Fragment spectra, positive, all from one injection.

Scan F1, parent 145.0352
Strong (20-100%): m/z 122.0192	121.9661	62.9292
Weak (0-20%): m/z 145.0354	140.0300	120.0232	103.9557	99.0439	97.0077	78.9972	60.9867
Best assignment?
Unknown. Eluted at 4.2 min.

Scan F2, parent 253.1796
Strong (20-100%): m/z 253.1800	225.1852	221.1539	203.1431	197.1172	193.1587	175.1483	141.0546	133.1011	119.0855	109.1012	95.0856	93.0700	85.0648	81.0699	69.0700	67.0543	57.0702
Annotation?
Ion formula C15H25O3+; adduct and structure open. (p = 1.00). Eluted at 4.2 min.
Peak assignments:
  253.1800 C15H25O3+ precursor
  225.1852 C14H25O2+
  221.1539 C14H21O2+
  203.1431 C14H19O+
  197.1172 C11H17O3+
  193.1587 C13H21O+
  175.1483 C13H19+
  141.0546 C7H9O3+
  133.1011 C10H13+
  119.0855 C9H11+
  109.1012 C8H13+
  95.0856 C7H11+
  93.0700 C7H9+
  85.0648 C5H9O+
  81.0699 C6H9+
  69.0700 C5H9+
  67.0543 C5H7+
  57.0702 C4H9+

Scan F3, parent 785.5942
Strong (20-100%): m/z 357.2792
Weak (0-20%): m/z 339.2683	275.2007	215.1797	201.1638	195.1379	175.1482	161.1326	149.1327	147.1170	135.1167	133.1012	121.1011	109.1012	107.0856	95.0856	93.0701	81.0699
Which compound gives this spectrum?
Ion formula C48H81O8+; adduct and structure open. Class: Steroids and steroid derivatives. (p = 1.00). Eluted at 4.2 min.
Structure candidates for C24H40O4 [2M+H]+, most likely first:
  Deoxycholic acid, CC(CCC(=O)O)C1CCC2C3CCC4CC(O)CCC4(C)C3CC(O)C12C 30%
  ChenoDeoxyCholic acid, CC(CCC(=O)O)C1CCC2C3C(O)CC4CC(O)CCC4(C)C3CCC12C 4%
  other 66%
Peak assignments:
  357.2792 C24H37O2+
  339.2683 C24H35O+
  275.2007 C18H27O2+
  215.1797 C16H23+
  201.1638 C15H21+
  195.1379 C12H19O2+
  175.1482 C13H19+
  161.1326 C12H17+
  149.1327 C11H17+
  147.1170 C11H15+
  135.1167 C10H15+
  133.1012 C10H13+
  121.1011 C9H13+
  109.1012 C8H13+
  107.0856 C8H11+
  95.0856 C7H11+
  93.0701 C7H9+
  81.0699 C6H9+

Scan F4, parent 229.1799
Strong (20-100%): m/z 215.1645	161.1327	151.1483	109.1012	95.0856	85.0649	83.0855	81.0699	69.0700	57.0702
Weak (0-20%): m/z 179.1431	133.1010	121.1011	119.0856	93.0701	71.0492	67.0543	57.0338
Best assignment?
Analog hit: FA 18:1;O2 | [M+H-H2O]+ | delta -68.0626 | -C5H8. (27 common, 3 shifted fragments) Ion formula C13H25O3+. Treat the relationship as a lead only. Eluted at 4.2 min.
Peak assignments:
  161.1327 C12H17+
  151.1483 C11H19+
  133.1010 C10H13+
  121.1011 C9H13+
  119.0856 C9H11+
  109.1012 C8H13+
  95.0856 C7H11+
  93.0701 C7H9+
  85.0649 C5H9O+
  83.0855 C6H11+
  81.0699 C6H9+
  71.0492 C4H7O+
  69.0700 C5H9+
  67.0543 C5H7+
  57.0702 C4H9+
  57.0338 C3H5O+

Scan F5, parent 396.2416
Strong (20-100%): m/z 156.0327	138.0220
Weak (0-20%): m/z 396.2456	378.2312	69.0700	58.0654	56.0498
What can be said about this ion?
Ion C18H38NO6S+, likely [M+H]+ of C18H37NO6S; structure open. (p = 0.99). Eluted at 4.2 min.
Peak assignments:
  396.2456 C18H38NO6S+ precursor
  378.2312 C18H36NO5S+
  156.0327 C3H10NO4S+
  138.0220 C3H8NO3S+
  58.0654 C3H8N+
  56.0498 C3H6N+

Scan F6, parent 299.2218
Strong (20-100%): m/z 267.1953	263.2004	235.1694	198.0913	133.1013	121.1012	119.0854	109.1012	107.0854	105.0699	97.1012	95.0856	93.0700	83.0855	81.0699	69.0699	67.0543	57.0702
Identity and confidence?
Ion formula C17H31O4+; adduct and structure open. (p = 1.00). Eluted at 4.2 min.
Peak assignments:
  267.1953 C16H27O3+
  263.2004 C17H27O2+
  235.1694 C15H23O2+
  133.1013 C10H13+
  121.1012 C9H13+
  119.0854 C9H11+
  109.1012 C8H13+
  107.0854 C8H11+
  105.0699 C8H9+
  97.1012 C7H13+
  95.0856 C7H11+
  93.0700 C7H9+
  83.0855 C6H11+
  81.0699 C6H9+
  69.0699 C5H9+
  67.0543 C5H7+
  57.0702 C4H9+

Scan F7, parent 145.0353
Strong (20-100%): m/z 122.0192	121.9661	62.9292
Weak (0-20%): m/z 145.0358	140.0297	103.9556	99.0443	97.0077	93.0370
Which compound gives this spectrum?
Not annotated. Eluted at 4.3 min.

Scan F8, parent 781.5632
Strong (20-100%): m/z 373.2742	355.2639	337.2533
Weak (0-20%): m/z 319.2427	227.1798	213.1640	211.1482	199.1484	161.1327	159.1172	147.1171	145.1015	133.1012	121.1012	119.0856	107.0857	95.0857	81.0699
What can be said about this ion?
Ion formula C48H77O8+; adduct and structure open. Class: Steroids and steroid derivatives. (p = 1.00). Eluted at 4.3 min.
Structure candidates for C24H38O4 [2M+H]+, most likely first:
  Apocholic acid, CC(CCC(=O)O)C1CCC2=C3CCC4CC(O)CCC4(C)C3CC(O)C21C 30%
  7alpha,12alpha-Dihydroxy-5beta-chol-3-en-24-oic Acid, CC(CCC(=O)O)C1CCC2C3C(O)CC4C=CCCC4(C)C3CC(O)C12C 4%
  other 66%
Peak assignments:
  373.2742 C24H37O3+
  355.2639 C24H35O2+
  337.2533 C24H33O+
  319.2427 C24H31+
  227.1798 C17H23+
  213.1640 C16H21+
  159.1172 C12H15+
  147.1171 C11H15+
  145.1015 C11H13+
  133.1012 C10H13+
  121.1012 C9H13+
  119.0856 C9H11+
  107.0857 C8H11+
  95.0857 C7H11+
  81.0699 C6H9+

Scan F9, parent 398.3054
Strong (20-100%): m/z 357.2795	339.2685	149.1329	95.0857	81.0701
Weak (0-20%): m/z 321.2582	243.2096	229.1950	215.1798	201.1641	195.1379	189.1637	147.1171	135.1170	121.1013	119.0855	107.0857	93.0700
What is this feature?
Ion formula probably C26H40NO2+. (p = 0.65). Eluted at 4.3 min.
Peak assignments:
  357.2795 C24H37O2+
  339.2685 C24H35O+
  321.2582 C24H33+
  243.2096 C18H27+
  229.1950 C17H25+
  215.1798 C16H23+
  201.1641 C15H21+
  195.1379 C12H19O2+
  189.1637 C14H21+
  149.1329 C11H17+
  147.1171 C11H15+
  135.1170 C10H15+
  121.1013 C9H13+
  119.0855 C9H11+
  107.0857 C8H11+
  95.0857 C7H11+
  93.0700 C7H9+
  81.0701 C6H9+

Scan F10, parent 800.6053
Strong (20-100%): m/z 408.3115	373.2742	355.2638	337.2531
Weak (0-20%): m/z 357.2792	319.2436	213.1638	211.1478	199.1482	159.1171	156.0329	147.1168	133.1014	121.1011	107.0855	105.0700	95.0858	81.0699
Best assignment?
No annotation. Eluted at 4.3 min.

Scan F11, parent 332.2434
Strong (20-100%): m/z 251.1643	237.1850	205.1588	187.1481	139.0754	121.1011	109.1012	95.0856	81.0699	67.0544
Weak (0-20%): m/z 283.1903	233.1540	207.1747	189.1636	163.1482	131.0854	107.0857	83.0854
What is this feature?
Ion C17H34NO5+, likely [M+NH4]+ of C17H30O5; structure open. (p = 0.99). Eluted at 4.4 min.
Peak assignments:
  283.1903 C16H27O4+
  251.1643 C15H23O3+
  237.1850 C15H25O2+
  233.1540 C15H21O2+
  207.1747 C14H23O+
  205.1588 C14H21O+
  189.1636 C14H21+
  187.1481 C14H19+
  163.1482 C12H19+
  139.0754 C8H11O2+
  131.0854 C10H11+
  121.1011 C9H13+
  109.1012 C8H13+
  107.0857 C8H11+
  95.0856 C7H11+
  83.0854 C6H11+
  81.0699 C6H9+
  67.0544 C5H7+

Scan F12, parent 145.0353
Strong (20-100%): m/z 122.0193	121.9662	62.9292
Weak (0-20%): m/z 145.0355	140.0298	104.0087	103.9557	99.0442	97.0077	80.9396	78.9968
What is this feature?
Unassigned. Eluted at 4.4 min.

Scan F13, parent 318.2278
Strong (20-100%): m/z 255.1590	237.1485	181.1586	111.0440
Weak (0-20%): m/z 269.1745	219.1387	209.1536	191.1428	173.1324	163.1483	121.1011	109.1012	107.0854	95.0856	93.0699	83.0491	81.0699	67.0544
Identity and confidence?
Ion C16H32NO5+, likely [M+NH4]+ of C16H28O5; structure open. (p = 0.98). Eluted at 4.4 min.
Peak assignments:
  269.1745 C15H25O4+
  255.1590 C14H23O4+
  237.1485 C14H21O3+
  219.1387 C14H19O2+
  209.1536 C13H21O2+
  191.1428 C13H19O+
  181.1586 C12H21O+
  173.1324 C13H17+
  163.1483 C12H19+
  121.1011 C9H13+
  111.0440 C6H7O2+
  107.0854 C8H11+
  95.0856 C7H11+
  93.0699 C7H9+
  83.0491 C5H7O+
  81.0699 C6H9+

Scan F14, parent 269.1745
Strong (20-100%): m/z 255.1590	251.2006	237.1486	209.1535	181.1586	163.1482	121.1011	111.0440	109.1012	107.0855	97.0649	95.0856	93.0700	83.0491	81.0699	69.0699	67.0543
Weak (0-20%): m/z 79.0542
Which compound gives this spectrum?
Ion formula C15H25O4+; adduct and structure open. (p = 1.00). Eluted at 4.4 min.
Peak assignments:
  255.1590 C14H23O4+
  237.1486 C14H21O3+
  209.1535 C13H21O2+
  181.1586 C12H21O+
  163.1482 C12H19+
  121.1011 C9H13+
  111.0440 C6H7O2+
  109.1012 C8H13+
  107.0855 C8H11+
  97.0649 C6H9O+
  95.0856 C7H11+
  93.0700 C7H9+
  83.0491 C5H7O+
  81.0699 C6H9+
  79.0542 C6H7+
  69.0699 C5H9+
  67.0543 C5H7+

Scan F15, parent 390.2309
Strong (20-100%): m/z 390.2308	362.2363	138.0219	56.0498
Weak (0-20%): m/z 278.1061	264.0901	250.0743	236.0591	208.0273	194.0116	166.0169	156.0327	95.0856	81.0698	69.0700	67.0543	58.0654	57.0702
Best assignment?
Ion formula probably C19H36NO5S+. (p = 0.69). Eluted at 4.4 min.
Peak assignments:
  390.2308 C19H36NO5S+ precursor
  362.2363 C18H36NO4S+
  278.1061 C11H20NO5S+
  264.0901 C10H18NO5S+
  250.0743 C9H16NO5S+
  236.0591 C8H14NO5S+
  208.0273 C6H10NO5S+
  194.0116 C5H8NO5S+
  166.0169 C4H8NO4S+
  156.0327 C3H10NO4S+
  138.0219 C3H8NO3S+
  95.0856 C7H11+
  81.0698 C6H9+
  69.0700 C5H9+
  67.0543 C5H7+
  58.0654 C3H8N+
  57.0702 C4H9+
  56.0498 C3H6N+

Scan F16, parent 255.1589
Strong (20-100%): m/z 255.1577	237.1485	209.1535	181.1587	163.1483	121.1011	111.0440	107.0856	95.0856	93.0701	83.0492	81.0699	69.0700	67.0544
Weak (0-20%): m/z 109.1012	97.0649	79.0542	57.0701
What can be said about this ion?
Ion formula C14H23O4+; adduct and structure open. (p = 1.00). Eluted at 4.4 min.
Peak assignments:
  255.1577 C14H23O4+ precursor
  237.1485 C14H21O3+
  209.1535 C13H21O2+
  181.1587 C12H21O+
  163.1483 C12H19+
  121.1011 C9H13+
  111.0440 C6H7O2+
  109.1012 C8H13+
  107.0856 C8H11+
  97.0649 C6H9O+
  95.0856 C7H11+
  93.0701 C7H9+
  83.0492 C5H7O+
  81.0699 C6H9+
  79.0542 C6H7+
  69.0700 C5H9+
  67.0544 C5H7+
  57.0701 C4H9+

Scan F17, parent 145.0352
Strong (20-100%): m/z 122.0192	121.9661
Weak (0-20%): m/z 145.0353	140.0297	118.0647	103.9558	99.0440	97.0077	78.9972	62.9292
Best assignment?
Unknown. Eluted at 4.5 min.

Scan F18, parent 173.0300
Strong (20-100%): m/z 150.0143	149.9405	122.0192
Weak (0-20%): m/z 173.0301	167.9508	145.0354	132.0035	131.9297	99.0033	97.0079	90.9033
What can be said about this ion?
No annotation. Eluted at 4.5 min.

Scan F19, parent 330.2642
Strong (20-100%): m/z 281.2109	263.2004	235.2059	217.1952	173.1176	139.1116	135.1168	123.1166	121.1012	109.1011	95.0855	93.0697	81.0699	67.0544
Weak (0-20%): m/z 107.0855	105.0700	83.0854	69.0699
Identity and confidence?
Ion formula C18H36NO4+; adduct and structure open. (p = 1.00). Eluted at 4.5 min.
Peak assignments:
  281.2109 C17H29O3+
  263.2004 C17H27O2+
  235.2059 C16H27O+
  217.1952 C16H25+
  173.1176 C9H17O3+
  139.1116 C9H15O+
  135.1168 C10H15+
  123.1166 C9H15+
  121.1012 C9H13+
  109.1011 C8H13+
  107.0855 C8H11+
  105.0700 C8H9+
  95.0855 C7H11+
  93.0697 C7H9+
  83.0854 C6H11+
  81.0699 C6H9+
  69.0699 C5H9+
  67.0544 C5H7+

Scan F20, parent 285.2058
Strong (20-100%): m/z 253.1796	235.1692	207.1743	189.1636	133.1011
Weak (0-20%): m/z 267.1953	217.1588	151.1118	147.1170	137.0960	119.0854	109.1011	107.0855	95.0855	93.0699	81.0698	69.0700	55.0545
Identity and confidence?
Ion C16H29O4+, likely [M+H]+ of C16H28O4; structure open. (p = 0.88). Eluted at 4.6 min.
Peak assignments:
  267.1953 C16H27O3+
  253.1796 C15H25O3+
  235.1692 C15H23O2+
  217.1588 C15H21O+
  207.1743 C14H23O+
  189.1636 C14H21+
  151.1118 C10H15O+
  147.1170 C11H15+
  137.0960 C9H13O+
  133.1011 C10H13+
  119.0854 C9H11+
  109.1011 C8H13+
  107.0855 C8H11+
  95.0855 C7H11+
  93.0699 C7H9+
  81.0698 C6H9+
  69.0700 C5H9+
  55.0545 C4H7+

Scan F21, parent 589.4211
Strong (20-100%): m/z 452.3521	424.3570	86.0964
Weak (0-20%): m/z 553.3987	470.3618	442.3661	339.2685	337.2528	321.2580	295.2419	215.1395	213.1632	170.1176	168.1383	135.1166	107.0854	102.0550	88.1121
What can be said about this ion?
Ion formula C34H57N2O6+; adduct and structure open. Class: Steroids and steroid derivatives. (p = 1.00). Eluted at 4.6 min.
Peak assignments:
  553.3987 C34H53N2O4+
  470.3618 C30H48NO3+
  452.3521 C30H46NO2+
  424.3570 C29H46NO+
  339.2685 C24H35O+
  321.2580 C24H33+
  295.2419 C22H31+
  215.1395 C10H19N2O3+
  170.1176 C9H16NO2+
  102.0550 C4H8NO2+
  88.1121 C5H14N+
  86.0964 C5H12N+

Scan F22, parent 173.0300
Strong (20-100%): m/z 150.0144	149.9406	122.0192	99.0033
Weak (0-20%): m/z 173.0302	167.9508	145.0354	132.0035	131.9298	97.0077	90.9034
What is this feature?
Unassigned. Eluted at 4.6 min.

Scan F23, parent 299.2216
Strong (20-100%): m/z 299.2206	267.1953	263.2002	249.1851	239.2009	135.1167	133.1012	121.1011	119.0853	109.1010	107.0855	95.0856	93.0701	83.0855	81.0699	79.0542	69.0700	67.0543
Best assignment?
Ion formula C17H31O4+; adduct and structure open. (p = 1.00). Eluted at 4.6 min.
Peak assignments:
  299.2206 C17H31O4+ precursor
  267.1953 C16H27O3+
  263.2002 C17H27O2+
  249.1851 C16H25O2+
  239.2009 C15H27O2+
  135.1167 C10H15+
  133.1012 C10H13+
  121.1011 C9H13+
  119.0853 C9H11+
  109.1010 C8H13+
  107.0855 C8H11+
  95.0856 C7H11+
  93.0701 C7H9+
  83.0855 C6H11+
  81.0699 C6H9+
  79.0542 C6H7+
  69.0700 C5H9+
  67.0543 C5H7+

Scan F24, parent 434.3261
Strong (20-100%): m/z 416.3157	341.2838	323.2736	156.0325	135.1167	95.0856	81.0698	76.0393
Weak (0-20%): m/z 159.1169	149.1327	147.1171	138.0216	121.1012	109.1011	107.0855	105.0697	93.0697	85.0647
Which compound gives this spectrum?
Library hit: Glycolithocholic acid; C26H43NO4; [M+H]+; C(C)(CCC(=O)NCC(=O)O)C1CCC2C3CCC4CC(O)CCC4(C)C3CCC12C. Eluted at 4.6 min.
Peak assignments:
  416.3157 C26H42NO3+
  341.2838 C24H37O+
  323.2736 C24H35+
  159.1169 C12H15+
  149.1327 C11H17+
  147.1171 C11H15+
  135.1167 C10H15+
  121.1012 C9H13+
  109.1011 C8H13+
  107.0855 C8H11+
  105.0697 C8H9+
  95.0856 C7H11+
  93.0697 C7H9+
  85.0647 C5H9O+
  81.0698 C6H9+
  76.0393 C2H6NO2+

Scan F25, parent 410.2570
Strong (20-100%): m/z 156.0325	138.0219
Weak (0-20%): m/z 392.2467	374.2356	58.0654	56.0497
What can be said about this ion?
Ion C19H40NO6S+, likely [M+H]+ of C19H39NO6S; structure open. (p = 0.81). Eluted at 4.6 min.
Peak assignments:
  392.2467 C19H38NO5S+
  156.0325 C3H10NO4S+
  138.0219 C3H8NO3S+
  58.0654 C3H8N+
  56.0497 C3H6N+

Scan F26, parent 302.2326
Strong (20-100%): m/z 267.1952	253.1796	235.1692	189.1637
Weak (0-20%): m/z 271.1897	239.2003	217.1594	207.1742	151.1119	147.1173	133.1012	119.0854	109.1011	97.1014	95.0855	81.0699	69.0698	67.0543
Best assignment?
Ion formula C16H32NO4+; adduct and structure open. (p = 1.00). Eluted at 4.6 min.
Peak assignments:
  271.1897 C15H27O4+
  267.1952 C16H27O3+
  253.1796 C15H25O3+
  239.2003 C15H27O2+
  235.1692 C15H23O2+
  217.1594 C15H21O+
  207.1742 C14H23O+
  189.1637 C14H21+
  151.1119 C10H15O+
  147.1173 C11H15+
  133.1012 C10H13+
  119.0854 C9H11+
  109.1011 C8H13+
  97.1014 C7H13+
  95.0855 C7H11+
  81.0699 C6H9+
  69.0698 C5H9+
  67.0543 C5H7+

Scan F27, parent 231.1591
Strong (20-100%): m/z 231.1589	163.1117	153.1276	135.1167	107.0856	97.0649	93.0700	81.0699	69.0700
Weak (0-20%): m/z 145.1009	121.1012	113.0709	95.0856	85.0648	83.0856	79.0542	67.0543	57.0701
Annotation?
Ion formula C12H23O4+; adduct and structure open. (p = 1.00). Eluted at 4.7 min.
Peak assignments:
  231.1589 C12H23O4+ precursor
  163.1117 C11H15O+
  153.1276 C10H17O+
  145.1009 C11H13+
  135.1167 C10H15+
  121.1012 C9H13+
  107.0856 C8H11+
  97.0649 C6H9O+
  95.0856 C7H11+
  93.0700 C7H9+
  85.0648 C5H9O+
  83.0856 C6H11+
  81.0699 C6H9+
  79.0542 C6H7+
  69.0700 C5H9+
  67.0543 C5H7+
  57.0701 C4H9+

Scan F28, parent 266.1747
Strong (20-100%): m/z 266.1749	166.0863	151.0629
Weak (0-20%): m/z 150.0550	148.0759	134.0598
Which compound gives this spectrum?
Ion C15H24NO3+, likely [M+H]+ of C15H23NO3; structure open. Class: Benzene and substituted derivatives. (p = 1.00). Eluted at 4.7 min.
Structure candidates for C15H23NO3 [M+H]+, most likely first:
  2-butoxyethyl 4-(dimethylamino)benzoate, CCCCOCCOC(=O)c1ccc(N(C)C)cc1 46%
  6-hydroxyhexyl 4-(dimethylamino)benzoate, CN(C)c1ccc(C(=O)OCCCCCCO)cc1 23%
  other 31%
Peak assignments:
  266.1749 C15H24NO3+ precursor
  166.0863 C9H12NO2+
  151.0629 C8H9NO2+•
  148.0759 C9H10NO+
  134.0598 C8H8NO+

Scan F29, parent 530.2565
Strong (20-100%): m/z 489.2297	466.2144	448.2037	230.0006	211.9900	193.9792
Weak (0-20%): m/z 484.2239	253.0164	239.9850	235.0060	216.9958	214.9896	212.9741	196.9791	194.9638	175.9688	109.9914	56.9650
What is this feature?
No confident match or formula. Eluted at 4.7 min.

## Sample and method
Organism or sample type: Ruegeria arenilitoris
MS platform: Q Exactive Plus
Preparation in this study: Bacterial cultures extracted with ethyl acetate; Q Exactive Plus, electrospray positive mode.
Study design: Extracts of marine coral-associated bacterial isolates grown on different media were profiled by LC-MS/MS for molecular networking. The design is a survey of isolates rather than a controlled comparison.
Sample: method: Q Exactive Plus, positive ESI; material: bacterial culture extract from marine coral isolate; extract: ethyl acetate
Dataset: 18 Bacterial Strains 03092020
Tags: marine, bacteria
